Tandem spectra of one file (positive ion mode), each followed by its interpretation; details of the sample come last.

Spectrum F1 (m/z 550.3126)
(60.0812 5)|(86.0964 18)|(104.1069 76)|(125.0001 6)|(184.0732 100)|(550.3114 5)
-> The ion is C26H49NO9P+. Class: Glycerophospholipids. Estimated probability 0.93. Elutes at 292 s.
Assigned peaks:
  60.0812 C3H10N+
  86.0964 C5H12N+
  104.1069 C5H14NO+
  125.0001 C2H6O4P+
  184.0732 C5H15NO4P+
  550.3114 C26H49NO9P+ (precursor)

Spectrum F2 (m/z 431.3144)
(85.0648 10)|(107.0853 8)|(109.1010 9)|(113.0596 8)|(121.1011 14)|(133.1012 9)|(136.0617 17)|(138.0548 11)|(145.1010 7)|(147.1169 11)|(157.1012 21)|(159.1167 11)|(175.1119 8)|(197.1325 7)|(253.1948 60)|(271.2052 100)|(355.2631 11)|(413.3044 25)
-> The ion is C27H43O4+. Class: Steroids and steroid derivatives. Estimated probability 1.00. Elutes at 281 s.
Assigned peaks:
  85.0648 C5H9O+
  107.0853 C8H11+
  109.1010 C8H13+
  113.0596 C6H9O2+
  121.1011 C9H13+
  133.1012 C10H13+
  145.1010 C11H13+
  147.1169 C11H15+
  157.1012 C12H13+
  159.1167 C12H15+
  175.1119 C12H15O+
  197.1325 C15H17+
  253.1948 C19H25+
  271.2052 C19H27O+
  355.2631 C24H35O2+ (C3H8O2 lost)
  413.3044 C27H41O3+ (H2O lost)

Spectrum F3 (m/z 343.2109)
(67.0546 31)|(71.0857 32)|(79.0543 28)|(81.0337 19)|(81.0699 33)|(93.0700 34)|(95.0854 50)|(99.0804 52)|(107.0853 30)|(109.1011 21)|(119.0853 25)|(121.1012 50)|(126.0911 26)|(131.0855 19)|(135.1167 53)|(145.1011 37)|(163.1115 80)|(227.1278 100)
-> Formula only (level 4): ion C18H31O6+; adduct uncertain. Elutes at 291 s.
Assigned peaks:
  67.0546 C5H7+
  71.0857 C5H11+
  79.0543 C6H7+
  81.0337 C5H5O+
  81.0699 C6H9+
  93.0700 C7H9+
  95.0854 C7H11+
  99.0804 C6H11O+
  107.0853 C8H11+
  109.1011 C8H13+
  119.0853 C9H11+
  121.1012 C9H13+
  131.0855 C10H11+
  135.1167 C10H15+
  145.1011 C11H13+
  163.1115 C11H15O+
  227.1278 C12H19O4+

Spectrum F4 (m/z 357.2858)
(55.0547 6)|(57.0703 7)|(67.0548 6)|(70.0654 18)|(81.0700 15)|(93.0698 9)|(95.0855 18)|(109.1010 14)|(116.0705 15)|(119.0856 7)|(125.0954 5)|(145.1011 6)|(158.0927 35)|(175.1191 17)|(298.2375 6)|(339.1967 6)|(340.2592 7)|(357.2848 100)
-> Level 3: C18H36N4O3 | [M+H]+ | Arg-C12:0 or isomer | CCCCCCCCCCCC(=O)NC(CCCNC(=N)N)C(=O)O Chain isomers are possible. Compound class: Organic acids and derivatives / Carboxylic acids and derivatives. Elutes at 294 s.
Assigned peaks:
  57.0703 C4H9+
  67.0548 C5H7+
  70.0654 C4H8N+
  81.0700 C6H9+
  93.0698 C7H9+
  95.0855 C7H11+
  109.1010 C8H13+
  116.0705 C5H10NO2+
  158.0927 C6H12N3O2+
  175.1191 C6H15N4O2+
  298.2375 C17H32NO3+ (CH5N3 lost)
  340.2592 C18H34N3O3+ (NH3 lost)
  357.2848 C18H37N4O3+ (precursor)

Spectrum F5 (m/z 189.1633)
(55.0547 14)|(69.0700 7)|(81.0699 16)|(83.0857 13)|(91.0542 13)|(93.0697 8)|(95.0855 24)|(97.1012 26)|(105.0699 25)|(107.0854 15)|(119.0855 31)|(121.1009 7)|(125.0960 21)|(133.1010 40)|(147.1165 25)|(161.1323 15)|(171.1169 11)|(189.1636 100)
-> The ion is C14H21+. May be an in-source fragment. Estimated probability 1.00. Elutes at 287 s.
Assigned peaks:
  55.0547 C4H7+
  69.0700 C5H9+
  81.0699 C6H9+
  83.0857 C6H11+
  91.0542 C7H7+ (C7H14 lost)
  93.0697 C7H9+ (C7H12 lost)
  95.0855 C7H11+ (C7H10 lost)
  97.1012 C7H13+ (C7H8 lost)
  105.0699 C8H9+ (C6H12 lost)
  107.0854 C8H11+ (C6H10 lost)
  119.0855 C9H11+ (C5H10 lost)
  121.1009 C9H13+ (C5H8 lost)
  133.1010 C10H13+ (C4H8 lost)
  147.1165 C11H15+ (C3H6 lost)
  161.1323 C12H17+ (C2H4 lost)
  189.1636 C14H21+ (precursor)

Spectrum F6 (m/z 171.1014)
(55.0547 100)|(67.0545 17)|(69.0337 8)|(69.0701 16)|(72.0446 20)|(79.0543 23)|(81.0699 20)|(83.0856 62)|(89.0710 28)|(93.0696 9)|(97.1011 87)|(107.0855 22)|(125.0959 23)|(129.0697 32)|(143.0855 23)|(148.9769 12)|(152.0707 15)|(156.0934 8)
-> The ion is C9H15O3+. Estimated probability 1.00. Elutes at 293 s.
Assigned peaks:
  55.0547 C4H7+
  67.0545 C5H7+
  69.0337 C4H5O+
  69.0701 C5H9+
  79.0543 C6H7+ (C3H8O3 lost)
  81.0699 C6H9+ (C3H6O3 lost)
  83.0856 C6H11+ (C3H4O3 lost)
  93.0696 C7H9+ (C2H6O3 lost)
  97.1011 C7H13+ (C2H2O3 lost)
  107.0855 C8H11+ (CH2O2 + H2O lost)
  125.0959 C8H13O+ (CH2O2 lost)

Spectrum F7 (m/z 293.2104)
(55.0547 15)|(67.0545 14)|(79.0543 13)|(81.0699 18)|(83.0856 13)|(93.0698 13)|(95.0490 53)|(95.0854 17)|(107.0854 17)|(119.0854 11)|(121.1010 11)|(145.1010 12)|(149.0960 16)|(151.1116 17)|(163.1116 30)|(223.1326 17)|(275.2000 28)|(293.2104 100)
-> The ion is C18H29O3+. Estimated probability 1.00. Elutes at 279 s.
Assigned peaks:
  55.0547 C4H7+
  67.0545 C5H7+
  79.0543 C6H7+
  81.0699 C6H9+
  83.0856 C6H11+
  93.0698 C7H9+
  95.0490 C6H7O+
  95.0854 C7H11+
  107.0854 C8H11+
  119.0854 C9H11+
  121.1010 C9H13+
  145.1010 C11H13+
  149.0960 C10H13O+
  151.1116 C10H15O+
  163.1116 C11H15O+
  223.1326 C13H19O3+ (C5H10 lost)
  275.2000 C18H27O2+ (H2O lost)
  293.2104 C18H29O3+ (precursor)

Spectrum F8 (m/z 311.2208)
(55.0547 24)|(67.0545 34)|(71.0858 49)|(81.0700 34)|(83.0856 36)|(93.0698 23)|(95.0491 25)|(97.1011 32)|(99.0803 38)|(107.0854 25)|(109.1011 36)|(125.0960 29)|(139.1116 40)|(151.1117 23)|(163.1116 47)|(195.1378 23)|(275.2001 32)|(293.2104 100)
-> The ion is C18H31O4+. Estimated probability 1.00. Elutes at 280 s.
Assigned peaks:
  55.0547 C4H7+
  67.0545 C5H7+
  71.0858 C5H11+
  81.0700 C6H9+
  83.0856 C6H11+
  93.0698 C7H9+
  95.0491 C6H7O+
  97.1011 C7H13+
  99.0803 C6H11O+
  107.0854 C8H11+
  109.1011 C8H13+
  125.0960 C8H13O+
  139.1116 C9H15O+
  151.1117 C10H15O+
  163.1116 C11H15O+
  195.1378 C12H19O2+
  275.2001 C18H27O2+ (2 H2O lost)
  293.2104 C18H29O3+ (H2O lost)

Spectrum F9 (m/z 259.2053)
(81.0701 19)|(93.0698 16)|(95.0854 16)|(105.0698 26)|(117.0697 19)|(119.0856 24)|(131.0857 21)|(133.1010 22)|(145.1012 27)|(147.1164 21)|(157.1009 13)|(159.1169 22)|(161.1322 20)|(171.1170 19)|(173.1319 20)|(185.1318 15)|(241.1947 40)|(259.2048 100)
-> The ion is C18H27O+. Class: Fatty Acyls. Estimated probability 1.00. Elutes at 282 s.
Assigned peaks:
  81.0701 C6H9+
  93.0698 C7H9+
  95.0854 C7H11+
  105.0698 C8H9+
  117.0697 C9H9+
  119.0856 C9H11+
  131.0857 C10H11+
  133.1010 C10H13+
  145.1012 C11H13+
  147.1164 C11H15+
  157.1009 C12H13+
  159.1169 C12H15+
  161.1322 C12H17+ (C6H10O lost)
  171.1170 C13H15+ (C5H12O lost)
  173.1319 C13H17+ (C5H10O lost)
  185.1318 C14H17+ (C4H10O lost)
  241.1947 C18H25+ (H2O lost)
  259.2048 C18H27O+ (precursor)

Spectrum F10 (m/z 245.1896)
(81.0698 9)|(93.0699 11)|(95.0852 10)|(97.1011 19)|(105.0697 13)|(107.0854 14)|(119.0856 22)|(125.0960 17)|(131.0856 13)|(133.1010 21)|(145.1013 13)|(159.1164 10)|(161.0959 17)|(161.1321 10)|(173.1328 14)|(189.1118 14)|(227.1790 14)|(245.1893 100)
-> The ion is C17H25O+. Estimated probability 1.00. Elutes at 280 s.
Assigned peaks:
  81.0698 C6H9+
  93.0699 C7H9+
  95.0852 C7H11+
  97.1011 C7H13+
  105.0697 C8H9+
  107.0854 C8H11+
  119.0856 C9H11+
  125.0960 C8H13O+
  131.0856 C10H11+
  133.1010 C10H13+
  145.1013 C11H13+
  159.1164 C12H15+ (C5H10O lost)
  161.0959 C11H13O+ (C6H12 lost)
  161.1321 C12H17+ (C5H8O lost)
  173.1328 C13H17+ (C4H8O lost)
  227.1790 C17H23+ (H2O lost)
  245.1893 C17H25O+ (precursor)

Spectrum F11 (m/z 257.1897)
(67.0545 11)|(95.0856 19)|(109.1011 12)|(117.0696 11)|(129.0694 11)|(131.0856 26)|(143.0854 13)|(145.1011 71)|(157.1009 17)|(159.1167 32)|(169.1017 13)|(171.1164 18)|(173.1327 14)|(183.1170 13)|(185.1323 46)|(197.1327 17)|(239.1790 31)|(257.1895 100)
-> The ion is C18H25O+. Estimated probability 1.00. Elutes at 283 s.
Assigned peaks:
  67.0545 C5H7+
  95.0856 C7H11+
  109.1011 C8H13+
  117.0696 C9H9+
  129.0694 C10H9+
  131.0856 C10H11+
  143.0854 C11H11+
  145.1011 C11H13+
  157.1009 C12H13+
  159.1167 C12H15+ (C6H10O lost)
  169.1017 C13H13+ (C5H12O lost)
  171.1164 C13H15+ (C5H10O lost)
  173.1327 C13H17+ (C5H8O lost)
  183.1170 C14H15+ (C4H10O lost)
  185.1323 C14H17+ (C4H8O lost)
  197.1327 C15H17+ (C3H8O lost)
  239.1790 C18H23+ (H2O lost)
  257.1895 C18H25O+ (precursor)

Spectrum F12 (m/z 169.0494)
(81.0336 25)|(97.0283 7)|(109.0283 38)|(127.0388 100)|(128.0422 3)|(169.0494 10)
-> The ion is C8H9O4+. Estimated probability 0.99. Elutes at 286 s.
Assigned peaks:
  81.0336 C5H5O+ (C3H4O3 lost)
  97.0283 C5H5O2+ (C3H4O2 lost)
  109.0283 C6H5O2+ (C2H4O2 lost)
  127.0388 C6H7O3+ (C2H2O lost)
  169.0494 C8H9O4+ (precursor)

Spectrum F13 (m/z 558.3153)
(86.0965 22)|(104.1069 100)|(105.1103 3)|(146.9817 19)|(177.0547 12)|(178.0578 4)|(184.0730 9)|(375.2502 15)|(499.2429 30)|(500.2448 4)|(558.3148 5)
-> Likely formula C26H50NO8P ([M+Na]+, ion C26H50NNaO8P+). Estimated probability 0.96. Elutes at 290 s.
Assigned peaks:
  86.0965 C5H12N+
  104.1069 C5H14NO+
  146.9817 C2H5NaO4P+
  177.0547 C10H9O3+
  375.2502 C21H36NaO4+
  499.2429 C23H41NaO8P+ (C3H9N lost)
  558.3148 C26H50NNaO8P+ (precursor)

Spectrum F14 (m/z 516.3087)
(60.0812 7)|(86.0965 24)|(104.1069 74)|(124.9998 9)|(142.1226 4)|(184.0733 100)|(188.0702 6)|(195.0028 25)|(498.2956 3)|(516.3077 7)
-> LPC 18:4, C26H46NO7P, [M+H]+; lysophosphatidylcholine by its class-specific fragments. Elutes at 284 s.
Assigned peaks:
  60.0812 C3H10N+
  86.0965 C5H12N+
  104.1069 C5H14NO+
  124.9998 C2H6O4P+
  184.0733 C5H15NO4P+
  188.0702 C11H10NO2+
  516.3077 C26H47NO7P+ (precursor)

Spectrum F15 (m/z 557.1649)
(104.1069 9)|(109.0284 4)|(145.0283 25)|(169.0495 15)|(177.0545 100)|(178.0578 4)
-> The ion is C28H29O12+. Class: Cinnamic acids and derivatives. Estimated probability 0.91. Elutes at 289 s.
Assigned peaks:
  145.0283 C9H5O2+
  169.0495 C8H9O4+
  177.0545 C10H9O3+

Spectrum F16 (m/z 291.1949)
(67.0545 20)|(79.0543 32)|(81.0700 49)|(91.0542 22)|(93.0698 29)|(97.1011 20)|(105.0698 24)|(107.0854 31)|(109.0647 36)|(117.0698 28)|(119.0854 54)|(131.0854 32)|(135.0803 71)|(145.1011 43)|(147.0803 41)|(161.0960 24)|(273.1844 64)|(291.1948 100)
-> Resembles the [M+H-2H2O]+ spectrum of FA 18:2;O3 (m/z 293.2111); the precursor differs by -H2. Ion formula C18H27O3+. The link is tentative. Elutes at 292 s.
Assigned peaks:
  67.0545 C5H7+
  79.0543 C6H7+
  81.0700 C6H9+
  91.0542 C7H7+
  93.0698 C7H9+
  97.1011 C7H13+
  105.0698 C8H9+
  107.0854 C8H11+
  109.0647 C7H9O+
  117.0698 C9H9+
  119.0854 C9H11+
  131.0854 C10H11+
  135.0803 C9H11O+
  145.1011 C11H13+
  147.0803 C10H11O+
  161.0960 C11H13O+
  273.1844 C18H25O2+ (H2O lost)
  291.1948 C18H27O3+ (precursor)

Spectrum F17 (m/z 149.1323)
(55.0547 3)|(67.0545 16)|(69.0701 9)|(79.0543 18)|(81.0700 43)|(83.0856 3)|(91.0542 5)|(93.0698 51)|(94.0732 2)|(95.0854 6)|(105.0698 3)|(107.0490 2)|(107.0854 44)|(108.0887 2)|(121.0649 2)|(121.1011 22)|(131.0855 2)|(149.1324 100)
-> The ion is C11H17+. Estimated probability 1.00. Elutes at 285 s.
Assigned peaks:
  55.0547 C4H7+ (C7H10 lost)
  67.0545 C5H7+ (C6H10 lost)
  69.0701 C5H9+ (C6H8 lost)
  79.0543 C6H7+ (C5H10 lost)
  81.0700 C6H9+ (C5H8 lost)
  83.0856 C6H11+ (C5H6 lost)
  91.0542 C7H7+ (C4H10 lost)
  93.0698 C7H9+ (C4H8 lost)
  95.0854 C7H11+ (C4H6 lost)
  105.0698 C8H9+ (C3H8 lost)
  107.0854 C8H11+ (C3H6 lost)
  121.1011 C9H13+ (C2H4 lost)
  149.1324 C11H17+ (precursor)

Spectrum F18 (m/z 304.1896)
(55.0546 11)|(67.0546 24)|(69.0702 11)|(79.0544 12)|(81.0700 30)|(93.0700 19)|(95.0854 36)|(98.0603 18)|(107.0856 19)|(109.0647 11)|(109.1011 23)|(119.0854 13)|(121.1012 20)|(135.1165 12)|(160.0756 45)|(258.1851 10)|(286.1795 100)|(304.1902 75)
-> Tentative composition C18H26NO3+. Estimated probability 0.80. Elutes at 280 s.
Assigned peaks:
  55.0546 C4H7+
  67.0546 C5H7+
  69.0702 C5H9+
  79.0544 C6H7+
  81.0700 C6H9+
  93.0700 C7H9+
  95.0854 C7H11+
  98.0603 C5H8NO+
  107.0856 C8H11+
  109.0647 C7H9O+
  109.1011 C8H13+
  119.0854 C9H11+
  121.1012 C9H13+
  135.1165 C10H15+
  160.0756 C10H10NO+
  258.1851 C17H24NO+ (CH2O2 lost)
  286.1795 C18H24NO2+ (H2O lost)
  304.1902 C18H26NO3+ (precursor)

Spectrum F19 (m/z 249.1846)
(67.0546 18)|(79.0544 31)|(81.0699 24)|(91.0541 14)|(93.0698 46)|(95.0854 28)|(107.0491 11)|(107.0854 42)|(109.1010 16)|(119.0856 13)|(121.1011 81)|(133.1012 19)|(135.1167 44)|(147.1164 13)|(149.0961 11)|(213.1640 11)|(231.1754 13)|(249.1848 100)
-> The ion is C16H25O2+. Estimated probability 1.00. Elutes at 290 s.
Assigned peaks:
  67.0546 C5H7+
  79.0544 C6H7+
  81.0699 C6H9+
  91.0541 C7H7+
  93.0698 C7H9+
  95.0854 C7H11+
  107.0491 C7H7O+
  107.0854 C8H11+
  109.1010 C8H13+
  119.0856 C9H11+
  121.1011 C9H13+
  133.1012 C10H13+
  135.1167 C10H15+
  147.1164 C11H15+
  149.0961 C10H13O+
  213.1640 C16H21+ (2 H2O lost)
  249.1848 C16H25O2+ (precursor)

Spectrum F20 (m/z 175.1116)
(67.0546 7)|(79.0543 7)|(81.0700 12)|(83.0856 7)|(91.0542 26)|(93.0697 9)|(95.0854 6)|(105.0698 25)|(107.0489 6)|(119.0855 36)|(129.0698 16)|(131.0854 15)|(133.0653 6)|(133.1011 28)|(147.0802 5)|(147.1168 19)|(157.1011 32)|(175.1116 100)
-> The ion is C12H15O+. Estimated probability 1.00. Elutes at 285 s.
Assigned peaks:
  67.0546 C5H7+
  79.0543 C6H7+ (C6H8O lost)
  81.0700 C6H9+ (C6H6O lost)
  83.0856 C6H11+ (C6H4O lost)
  91.0542 C7H7+ (C5H8O lost)
  93.0697 C7H9+ (C5H6O lost)
  95.0854 C7H11+ (C5H4O lost)
  105.0698 C8H9+ (C4H6O lost)
  107.0489 C7H7O+ (C5H8 lost)
  119.0855 C9H11+ (C3H4O lost)
  129.0698 C10H9+ (C2H6O lost)
  131.0854 C10H11+ (C2H4O lost)
  133.0653 C9H9O+ (C3H6 lost)
  133.1011 C10H13+ (C2H2O lost)
  147.0802 C10H11O+ (C2H4 lost)
  147.1168 C11H15+ (CO lost)
  157.1011 C12H13+ (H2O lost)
  175.1116 C12H15O+ (precursor)

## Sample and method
Source given for the study: C57BL/6N
Acquired on: Q Exactive
Latitude and longitude as deposited: 42.06 N, 87.67 W
Time: pre sleep deprivation
Method: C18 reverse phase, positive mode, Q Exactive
Extract: methanol-water (1:1)
Material: control food
Title: ONR Primary - Stool
